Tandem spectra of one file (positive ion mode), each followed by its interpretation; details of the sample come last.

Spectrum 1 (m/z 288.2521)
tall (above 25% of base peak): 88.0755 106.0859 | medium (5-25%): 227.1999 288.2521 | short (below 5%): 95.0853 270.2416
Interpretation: [M+H]+ of C16H33NO3: Lauryl diethanolamide, CCCCCCCCCCCC(=O)N(CCO)CCO, or an isomer much like it. Likely class: Fatty Acyls. (p = 0.99). Retention 269 s.
Assigned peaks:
288.2521 C16H34NO3+ (precursor)
270.2416 C16H32NO2+
227.1999 C14H27O2+
106.0859 C4H12NO2+
88.0755 C4H10NO+
Structure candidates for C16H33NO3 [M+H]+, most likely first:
Lauryl diethanolamide, CCCCCCCCCCCC(=O)N(CCO)CCO 16%
other 84%

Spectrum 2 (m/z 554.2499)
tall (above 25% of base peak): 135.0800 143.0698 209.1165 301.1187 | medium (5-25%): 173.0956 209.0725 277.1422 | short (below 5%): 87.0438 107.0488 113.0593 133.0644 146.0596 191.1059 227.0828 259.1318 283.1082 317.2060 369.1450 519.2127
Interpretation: Ion C28H41ClNO8+, likely [M+NH4]+ of C28H37ClO8; structure open. Likely class: Benzene and substituted derivatives. (p = 0.96). Retention 274 s.
Assigned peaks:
301.1187 C15H22ClO4+
277.1422 C16H21O4+
209.1165 C12H17O3+
209.0725 C12H14ClO+
173.0956 C12H13O+
143.0698 C7H11O3+
135.0800 C9H11O+

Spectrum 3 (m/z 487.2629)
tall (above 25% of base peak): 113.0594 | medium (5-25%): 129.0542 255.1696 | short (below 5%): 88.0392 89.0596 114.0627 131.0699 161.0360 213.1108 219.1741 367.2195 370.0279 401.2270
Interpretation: Ion C23H39N2O9+, likely [M+H]+ of C23H38N2O9; structure open. Likely class: Carboxylic acids and derivatives. (p = 0.97). Retention 269 s.
Assigned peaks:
255.1696 C13H23N2O3+
129.0542 C6H9O3+
113.0594 C6H9O2+

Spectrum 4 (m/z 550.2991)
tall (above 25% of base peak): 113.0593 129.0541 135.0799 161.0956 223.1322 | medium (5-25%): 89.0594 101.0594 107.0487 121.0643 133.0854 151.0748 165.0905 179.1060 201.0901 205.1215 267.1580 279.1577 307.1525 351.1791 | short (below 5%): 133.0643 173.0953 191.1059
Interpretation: Ion C29H44NO9+, likely [M+NH4]+ of C29H40O9; structure open. Likely class: Benzene and substituted derivatives. (p = 0.79). Retention 271 s.
Assigned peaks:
351.1791 C19H27O6+
307.1525 C17H23O5+
279.1577 C16H23O4+
267.1580 C15H23O4+
223.1322 C13H19O3+
205.1215 C13H17O2+
201.0901 C13H13O2+
179.1060 C11H15O2+
165.0905 C10H13O2+
161.0956 C11H13O+
151.0748 C9H11O2+
135.0799 C9H11O+
133.0854 C6H13O3+
133.0643 C9H9O+
129.0541 C6H9O3+
121.0643 C8H9O+
113.0593 C6H9O2+
107.0487 C7H7O+
101.0594 C5H9O2+
89.0594 C4H9O2+

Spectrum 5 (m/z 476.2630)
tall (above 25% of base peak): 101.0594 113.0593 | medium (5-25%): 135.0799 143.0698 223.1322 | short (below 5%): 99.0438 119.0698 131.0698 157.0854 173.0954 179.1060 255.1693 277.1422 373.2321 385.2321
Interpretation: Ion C26H38NO7+, likely [M+NH4]+ of C26H34O7; structure open. Likely class: Benzene and substituted derivatives. (p = 0.99). Retention 276 s.
Assigned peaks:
223.1322 C13H19O3+
143.0698 C7H11O3+
135.0799 C9H11O+
113.0593 C6H9O2+
101.0594 C5H9O2+

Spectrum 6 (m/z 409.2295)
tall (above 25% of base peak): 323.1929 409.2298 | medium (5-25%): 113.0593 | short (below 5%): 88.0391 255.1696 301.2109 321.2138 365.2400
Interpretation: Ion C19H34N2NaO6+, likely [M+Na]+ of C19H34N2O6; structure open. Likely class: Carboxylic acids and derivatives. (p = 0.95). Retention 272 s.
Assigned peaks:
409.2298 C19H34N2NaO6+ (precursor)
365.2400 C18H34N2NaO4+
323.1929 C15H28N2NaO4+
321.2138 C16H30N2NaO3+
301.2109 C15H29N2O4+
255.1696 C13H23N2O3+
113.0593 C6H9O2+

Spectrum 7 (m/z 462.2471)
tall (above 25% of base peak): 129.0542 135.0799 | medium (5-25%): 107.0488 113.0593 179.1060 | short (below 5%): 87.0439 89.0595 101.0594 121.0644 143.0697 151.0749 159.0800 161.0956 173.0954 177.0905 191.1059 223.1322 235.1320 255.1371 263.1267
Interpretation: Ion C25H36NO7+, likely [M+NH4]+ of C25H32O7; structure open. Likely class: Benzene and substituted derivatives. (p = 0.96). Retention 272 s.
Assigned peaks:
179.1060 C11H15O2+
135.0799 C9H11O+
129.0542 C6H9O3+
113.0593 C6H9O2+
107.0488 C7H7O+

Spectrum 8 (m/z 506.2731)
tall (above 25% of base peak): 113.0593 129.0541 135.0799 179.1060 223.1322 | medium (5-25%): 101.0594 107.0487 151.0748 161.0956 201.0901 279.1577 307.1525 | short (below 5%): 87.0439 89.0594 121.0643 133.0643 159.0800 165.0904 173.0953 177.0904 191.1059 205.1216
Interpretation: Ion C27H40NO8+, likely [M+NH4]+ of C27H36O8; structure open. (p = 0.97). Retention 271 s.
Assigned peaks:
307.1525 C17H23O5+
279.1577 C16H23O4+
223.1322 C13H19O3+
201.0901 C13H13O2+
179.1060 C11H15O2+
177.0904 C11H13O2+
161.0956 C11H13O+
151.0748 C9H11O2+
135.0799 C9H11O+
129.0541 C6H9O3+
113.0593 C6H9O2+
107.0487 C7H7O+
101.0594 C5H9O2+

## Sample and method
Sample origin: Homo sapiens
Mass spectrometer: Q Exactive
Preparation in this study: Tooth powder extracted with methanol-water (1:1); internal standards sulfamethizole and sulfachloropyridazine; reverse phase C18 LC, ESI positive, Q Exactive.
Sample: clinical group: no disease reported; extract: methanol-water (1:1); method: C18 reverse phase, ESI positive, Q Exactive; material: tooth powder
Data set: phase2 1000 teeth
Tags: Teeth, Stains
